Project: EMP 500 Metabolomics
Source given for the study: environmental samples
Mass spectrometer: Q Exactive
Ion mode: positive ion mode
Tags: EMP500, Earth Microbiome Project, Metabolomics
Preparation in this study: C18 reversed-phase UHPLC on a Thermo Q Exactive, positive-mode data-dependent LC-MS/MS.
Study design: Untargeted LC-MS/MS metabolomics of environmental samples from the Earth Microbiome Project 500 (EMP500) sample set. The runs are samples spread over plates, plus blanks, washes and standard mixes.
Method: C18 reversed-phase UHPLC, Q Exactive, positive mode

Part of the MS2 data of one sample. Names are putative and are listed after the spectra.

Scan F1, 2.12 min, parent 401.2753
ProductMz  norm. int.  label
86.096  100  C5H12N+
72.081  89  C4H10N+
185.165  35  C10H21N2O+
70.065  23  C4H8N+
215.139  23  C10H19N2O3+
170.060  21  C11H8NO+
171.113  19  C8H15N2O2+
129.102  15  C6H13N2O+
213.160  14  C11H21N2O2+
270.181  12  C13H24N3O3+
159.092  11  C10H11N2+
157.097  11  C7H13N2O2+
231.170  10  C11H23N2O3+
132.102  9  C6H14NO2+
143.118  8  C7H15N2O+
189.123  6  C8H17N2O3+
225.159  6  C12H21N2O2+
384.193  5
130.065  4  C9H8N+
87.100  3
55.055  3
116.071  3
73.029  3
69.070  3
Scan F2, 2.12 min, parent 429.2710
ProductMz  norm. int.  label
72.081  100  C4H10N+
229.155  77  C11H21N2O3+
70.065  65  C4H8N+
136.076  53  C8H10NO+
86.096  51  C5H12N+
199.144  34  C10H19N2O2+
171.149  33  C9H19N2O+
231.170  26  C11H23N2O3+
235.144  24  C13H19N2O2+
173.128  17  C8H17N2O2+
120.081  10  C8H10N+
137.079  8
199.180  8  C11H23N2O+
203.139  7  C9H19N2O3+
236.147  6
263.138  6
227.175  6  C12H23N2O2+
87.044  6  C4H7O2+
116.071  5  C5H10NO2+
201.124  5  C9H17N2O3+
230.158  5
298.213  4
132.102  4
84.044  3
166.086  3
Scan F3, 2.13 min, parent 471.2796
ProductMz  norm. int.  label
86.096  100  C5H12N+
243.134  47  C11H19N2O4+
70.065  38  C4H8N+
229.154  33  C11H21N2O3+
72.081  27  C4H10N+
215.139  26  C10H19N2O3+
116.071  24  C5H10NO2+
120.081  14  C8H10N+
242.150  12  C11H20N3O3+
228.134  10  C10H18N3O3+
197.129  7  C10H17N2O2+
214.155  6  C10H20N3O2+
187.108  6  C8H15N2O3+
196.144  5  C10H18N3O+
356.215  5
143.118  4  C7H15N2O+
117.102  4  C5H13N2O+
84.044  4  C4H6NO+
131.118  4
171.113  4
230.157  4
84.081  4
129.066  4
102.055  4
211.108  3
101.071  3
341.220  3
69.070  3
166.086  3
132.102  3
224.140  3
73.029  3
129.102  3
Scan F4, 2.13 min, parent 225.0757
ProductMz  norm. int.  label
207.065  100  C11H11O4+
175.039  88  C10H7O3+
147.044  34  C9H7O2+ coumaroyl acylium
119.049  31  C8H7O+
192.041  19  C10H8O4+•
91.054  11  C7H7+ benzyl/tropylium
208.069  6
207.101  5
176.042  4
179.070  3  C10H11O3+
Scan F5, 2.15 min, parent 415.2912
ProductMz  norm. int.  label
86.096  100  C5H12N+
185.165  35  C10H21N2O+
72.081  32  C4H10N+
213.160  19  C11H21N2O2+
70.065  15  C4H8N+
203.139  15  C9H19N2O3+
89.060  15
157.134  12  C8H17N2O+
185.129  11  C9H17N2O2+
132.102  10  C6H14NO2+
141.102  9  C7H13N2O+
143.118  8  C7H15N2O+
171.113  8  C8H15N2O2+
133.086  8
245.186  7  C12H25N2O3+
284.197  6  C14H26N3O3+
231.171  6  C11H23N2O3+
120.044  5  C7H6NO+
159.092  5  C10H11N2+
230.158  4
272.175  4
116.070  4  C5H10NO2+
229.154  4
120.081  3
300.169  3
87.100  3
73.029  3
Scan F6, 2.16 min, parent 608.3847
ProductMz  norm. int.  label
89.060  100  C4H9O2+
133.086  57  C6H13O3+
86.096  24
177.112  15  C8H17O4+
120.081  12
72.081  11
87.044  11  C4H7O2+
70.065  11
136.076  8
131.070  4
249.123  4
221.130  4
129.102  3
Scan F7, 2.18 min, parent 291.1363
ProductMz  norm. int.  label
86.096  100  C5H12N+
132.102  42  C6H14NO2+
104.053  32  C4H10NS+
56.050  9  C3H6N+
61.011  5  C2H5S+
69.070  3
Scan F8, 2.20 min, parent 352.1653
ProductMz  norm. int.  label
120.081  100  C8H10N+ phenylalanine immonium
188.071  49  C11H10NO2+ (piece *C(Cc1c[nH]c2ccccc12)C(=O)O)
205.097  32  C11H13N2O2+ (piece *NC(Cc1c[nH]c2ccccc12)C(=O)O)
86.096  19  C5H12N+
352.165  12  C20H22N3O3+ precursor
70.065  9  C4H8N+
302.092  6
72.081  6  C4H10N+
146.060  6  C9H8NO+
121.084  6
158.118  6  C8H16NO2+
175.087  6  C10H11N2O+
152.057  4
159.092  4  C10H11N2+ tryptophan immonium
130.065  4  C9H8N+ indolylmethyl (quinolinium)
136.076  4
84.081  3  C5H10N+
Scan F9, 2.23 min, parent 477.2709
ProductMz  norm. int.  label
70.065  100  C4H8N+
263.139  93  C14H19N2O3+
86.096  37  C5H12N+
120.081  25  C8H10N+
187.144  25  C9H19N2O2+
229.154  11  C11H21N2O3+
72.081  11  C4H10N+
264.142  6
116.071  6  C5H10NO2+
89.060  6
215.140  6  C10H19N2O3+
84.081  5  C5H10N+
159.092  5  C10H11N2+
104.053  4
101.071  4  C4H9N2O+
56.050  4
Scan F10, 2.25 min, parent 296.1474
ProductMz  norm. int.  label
250.144  100  C14H20NO3+
278.138  49  C15H20NO4+
88.039  12  C3H6NO2+
190.123  9  C12H16NO+
233.117  8  C14H17O3+
120.081  8  C8H10N+
86.096  7  C5H12N+
136.075  7  C8H10NO+
70.065  6  C4H8N+
232.134  6  C14H18NO2+
222.148  6  C13H20NO2+
251.146  6
166.086  6  C9H12NO2+
194.081  5  C10H12NO3+
279.085  5
121.064  5  C8H9O+
69.070  5  C5H9+
187.111  4  C13H15O+
249.168  4
189.127  4  C13H17O+
87.044  4  C4H7O2+
Scan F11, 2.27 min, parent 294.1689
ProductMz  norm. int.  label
132.081  100  C9H10N+
88.039  96  C3H6NO2+
178.086  95  C10H12NO2+
294.169  83  C16H24NO4+ precursor
248.164  68  C15H22NO2+
188.143  41  C13H18N+
144.102  41  C7H14NO2+
120.081  11  C8H10N+
105.070  8  C8H9+
121.065  7  C8H9O+
249.168  5
216.139  4  C14H18NO+
179.090  4
133.084  4
177.054  3
150.091  3
131.049  3
130.065  3
Scan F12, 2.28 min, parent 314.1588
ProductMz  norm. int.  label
250.143  100  C14H20NO3+
296.148  73  C15H22NO5+
86.096  58  C5H12N+
278.138  52  C15H20NO4+
70.065  51  C4H8N+
233.118  24  C14H17O3+
72.081  20  C4H10N+
279.122  19  C15H19O5+
149.059  17  C9H9O2+
60.056  16
120.081  14  C8H10N+
110.071  14
261.113  13  C15H17O4+
205.122  12  C13H17O2+
251.126  8
187.111  7  C13H15O+
236.128  7  C13H18NO3+
107.086  6  C8H11+
89.060  6  C4H9O2+
69.070  6  C5H9+
130.086  6  C6H12NO2+
222.150  6  C13H20NO2+
251.148  6
99.044  6  C5H7O2+
123.080  6  C8H11O+
268.098  5
58.066  5  C3H8N+
121.064  5  C8H9O+
95.049  5  C6H7O+
173.095  5  C12H13O+
145.101  5  C11H13+
215.107  5  C14H15O2+
231.136  5
250.117  4
130.065  4  C9H8N+
111.044  4  C6H7O2+
Scan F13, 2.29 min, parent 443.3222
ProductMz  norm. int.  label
86.096  100  C5H12N+
72.081  99  C4H10N+
185.165  77  C10H21N2O+
213.160  62  C11H21N2O2+
231.170  53  C11H23N2O3+
136.076  24  C8H10NO+
73.029  18  C3H5O2+
89.060  16
70.065  13  C4H8N+
249.159  12
171.149  11  C9H19N2O+
120.080  10  C8H10N+
312.228  9  C16H30N3O3+
133.086  9
199.143  8  C10H19N2O2+
245.185  8  C12H25N2O3+
132.101  7  C6H14NO2+
250.163  5
214.163  5
87.044  5  C4H7O2+
137.079  4
87.100  4
186.168  3
121.084  3
Scan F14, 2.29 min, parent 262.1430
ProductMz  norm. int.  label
262.143  100  C15H20NO3+ precursor
70.065  19  C4H8N+
147.044  11  C9H7O2+
87.044  10  C4H7O2+
120.081  9  C8H10N+
86.096  9  C5H12N+
217.123  8  C14H17O2+
216.102  8  C13H14NO2+
163.112  7  C11H15O+
84.081  7  C5H10N+
146.060  7  C9H8NO+
244.097  7
245.117  4  C15H17O3+
99.080  4  C6H11O+
209.117  3  C12H17O3+
199.112  3  C14H15O+
232.098  3  C13H14NO3+
204.066  3  C11H10NO3+
143.086  3  C11H11+
244.059  3
181.123  3  C11H17O2+
91.054  2  C7H7+
244.169  2
105.033  2  C7H5O+
189.089  2
217.086  2  C13H13O3+
95.085  2  C7H11+
172.112  2  C12H14N+
188.071  2  C11H10NO2+
56.965  2
127.076  2  C7H11O2+
55.055  2  C4H7+
111.044  2  C6H7O2+
159.118  2
105.069  2  C8H9+
245.080  2
Scan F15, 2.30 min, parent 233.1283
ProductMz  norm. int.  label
233.128  100  C13H17N2O2+ precursor
215.118  75  C13H15N2O+
185.107  19  C12H13N2+
171.091  15  C11H11N2+
173.107  11  C11H13N2+
197.107  6  C13H13N2+
216.121  6
172.099  4
189.102  4  C11H13N2O+
Scan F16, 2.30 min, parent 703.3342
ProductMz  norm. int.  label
177.054  100  C10H9O3+
323.091  82
439.186  67  C24H27N2O6+
72.081  48  C4H10N+
422.158  27
70.065  26  C4H8N+
86.096  20  C5H12N+
145.028  20  C9H5O2+
201.054  18  C12H9O3+
291.064  14  C18H11O4+
248.128  12  C14H18NO3+
440.188  11
256.061  10  C14H10NO4+
137.060  10  C8H9O2+
178.058  9
84.081  9  C5H10N+
411.193  9  C23H27N2O5+
120.081  8  C8H10N+
703.329  8  C38H47N4O9+ precursor
136.076  8  C8H10NO+
324.094  4
615.235  4
394.163  4
265.154  3
117.033  3
Scan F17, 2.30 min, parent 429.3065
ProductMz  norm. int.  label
86.096  100  C5H12N+
199.180  26  C11H23N2O+
185.128  16  C9H17N2O2+
157.134  15  C8H17N2O+
227.175  14  C12H23N2O2+
245.185  12  C12H25N2O3+
203.139  8  C9H19N2O3+
132.102  7  C6H14NO2+
298.211  5  C15H28N3O3+
70.065  4  C4H8N+
Scan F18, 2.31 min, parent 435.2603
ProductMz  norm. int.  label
86.096  100  C5H12N+
72.081  68  C4H10N+
70.065  50  C4H8N+
120.081  46  C8H10N+
143.118  23  C7H15N2O+
129.102  14  C6H13N2O+
403.208  12  C21H29N3O5+•
171.113  12  C8H15N2O2+
264.142  10
166.087  10  C9H12NO2+
84.081  9  C5H10N+
403.711  9
205.097  8  C11H13N2O2+
265.154  8  C14H21N2O3+
181.049  8  C9H9O4+
279.169  5  C15H23N2O3+
116.071  5  C5H10NO2+
263.138  4  C14H19N2O3+
157.098  4
107.086  4  C8H11+
69.070  4
89.060  4
167.070  4
121.084  3
136.076  3
270.181  3
233.165  3
399.214  3
145.102  3
417.160  3

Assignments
F1 (401.2753): Ion C19H37N4O5+, likely [M+H]+ of C19H36N4O5; structure open.
F2 (429.2710): Ion C20H37N4O6+, likely [M+H]+ of C20H36N4O6; structure open.
F3 (471.2796): Ion C22H39N4O7+, likely [M+H]+ of C22H38N4O7; structure open.
F4 (225.0757): Sinapic acid, C11H12O5, [M+H]+, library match (level 2). SMILES COc1cc(C=CC(=O)O)cc(OC)c1O
F5 (415.2912): Ion C20H39N4O5+, likely [M+H]+ of C20H38N4O5; structure open. Class: Polypeptides.
F6 (608.3847): Ion formula C26H58NO14+; adduct and structure open. Class: Organooxygen compounds.
F7 (291.1363): Ion C12H23N2O4S+, likely [M+H]+ of C12H22N2O4S; structure open.
Structure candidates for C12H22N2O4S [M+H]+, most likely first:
- CSCCC(NC=O)C(=O)NC(CC(C)C)C(=O)O: 15%
- CCC(C)C(NC(=O)C(CCSC)NC=O)C(=O)O (in silico): 4%
- something else: 81%
F8 (352.1653): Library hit: H-phe-trp-oh; C20H21N3O3; [M+H]+; NC(Cc1ccccc1)C(=O)NC(Cc1c[nH]c2ccccc12)C(=O)O.
F9 (477.2709): Ion C24H37N4O6+, likely [M+H]+ of C24H36N4O6; structure open.
Structure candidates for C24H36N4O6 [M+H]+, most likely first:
- CCC(C)C(NC(=O)C(N)C(C)O)C(=O)N1CCCC1C(=O)NC(Cc1ccccc1)C(=O)O (in silico): 7%
- CCC(C)C(N)C(=O)NC(C(=O)N1CCCC1C(=O)NC(Cc1ccccc1)C(=O)O)C(C)O (in silico): 3%
- something else: 90%
F10 (296.1474): Ion formula C15H22NO5+; adduct and structure open.
F11 (294.1689): Ion formula C16H24NO4+; adduct and structure open. Class: Carboxylic acids and derivatives.
F12 (314.1588): Tentative composition C15H24NO6+.
Structure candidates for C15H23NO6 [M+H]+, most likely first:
- CC(=CCCC(C)C(=O)O)C1CNC(C(=O)O)C1CC(=O)O: 22%
- something else: 78%
F13 (443.3222): Ion C22H43N4O5+, likely [M+H]+ of C22H42N4O5; structure open.
F14 (262.1430): Ion formula C15H20NO3+; adduct and structure open.
F15 (233.1283): Ion C13H17N2O2+, likely [M+H]+ of C13H16N2O2; structure open.
Structure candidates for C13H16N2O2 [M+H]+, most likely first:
- 2-[[3-(hydroxymethyl)quinolin-2-yl]-methylamino]ethanol, CN(CCO)c1nc2ccccc2cc1CO: 22%
- 4-(3,4-dihydroisoquinolin-5-yl)morpholin-3-ol, OC1COCCN1c1cccc2c1CCN=C2: 7%
- 2-[2-hydroxyethyl(quinolin-2-yl)amino]ethanol, OCCN(CCO)c1ccc2ccccc2n1: 3%
- 3-[(2-methylquinolin-4-yl)amino]propane-1,2-diol, Cc1cc(NCC(O)CO)c2ccccc2n1: 3%
- something else: 65%
F16 (703.3342): Ion C38H47N4O9+, likely [M+H]+ of C38H46N4O9; structure open.
F17 (429.3065): Ion C21H41N4O5+, likely [M+H]+ of C21H40N4O5; structure open.
F18 (435.2603): Ion C22H35N4O5+, likely [M+H]+ of C22H34N4O5; structure open.
